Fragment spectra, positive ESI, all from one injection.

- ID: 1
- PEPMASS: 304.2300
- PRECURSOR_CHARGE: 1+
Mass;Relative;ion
55.055;310;C4H7+
56.050;100;C3H6N+
56.965;141;
57.070;147;C4H9+
61.011;372;C2H5S+
69.070;323;C5H9+
71.086;67;C5H11+
81.070;76;C6H9+
83.086;206;C6H11+
88.076;250;C4H10NO+
90.977;60;
97.065;70;C6H9O+
97.101;107;C7H13+
146.078;51;
163.023;74;
191.179;74;C14H23+
256.263;75;C16H34NO+ loss of OS
287.204;1000;C16H31O2S+ loss of NH3
//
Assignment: Tentative composition C16H34NO2S+. It comes off at 11.7 min.

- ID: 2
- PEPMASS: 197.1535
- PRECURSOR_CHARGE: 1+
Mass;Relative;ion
53.002;109;C3HO+
55.018;97;C3H3O+
55.055;1000;C4H7+
55.934;53;
56.050;68;
57.070;105;C4H9+
65.039;44;C5H5+
67.054;433;C5H7+
69.070;487;C5H9+
70.065;51;
79.054;279;C6H7+
79.888;42;
81.070;485;C6H9+
83.085;187;C6H11+
84.044;250;
84.081;60;
93.070;69;C7H9+
95.085;394;C7H11+
97.101;55;C7H13+
172.182;50;
//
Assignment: The ion is C12H21O2+. It comes off at 11.9 min.

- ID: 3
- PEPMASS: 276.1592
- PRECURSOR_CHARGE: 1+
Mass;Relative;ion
50.015;13;
51.023;45;C4H3+
53.003;8;C3HO+
53.039;38;C4H5+
56.965;17;
57.070;63;C4H9+
63.023;8;C5H3+
65.039;76;C5H5+
77.038;19;C6H5+
78.046;52;C6H6+•
79.054;14;C6H7+
89.039;31;C7H5+
91.054;153;C7H7+
95.049;95;C6H7O+
102.046;20;C8H6+•
103.054;66;C8H7+
105.044;24;
115.054;130;C9H7+
117.057;8;
117.070;20;C9H9+
128.062;22;C10H8+•
130.065;45;C9H8N+
143.073;16;
145.064;11;C10H9O+
146.060;74;C9H8NO+
160.076;22;C10H10NO+
186.091;13;C12H12NO+ loss of C4H10O2
202.123;126;C13H16NO+ loss of C3H6O2
203.130;73;C13H17NO+•
220.097;73;C12H14NO3+ loss of C4H8
236.071;141;
246.113;39;C14H16NO3+ loss of C2H6
260.128;158;C15H18NO3+ loss of CH4
261.135;142;C15H19NO3+•
262.139;13;
276.159;1000;C16H22NO3+ precursor
//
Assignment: C16H22NO3+; most likely C16H21NO3 as [M+H]+. No structure assigned. Likely class: Benzoxazoles. It comes off at 12.0 min.

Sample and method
Organism or sample type: Homo sapiens
Instrument: Q Exactive
Sample: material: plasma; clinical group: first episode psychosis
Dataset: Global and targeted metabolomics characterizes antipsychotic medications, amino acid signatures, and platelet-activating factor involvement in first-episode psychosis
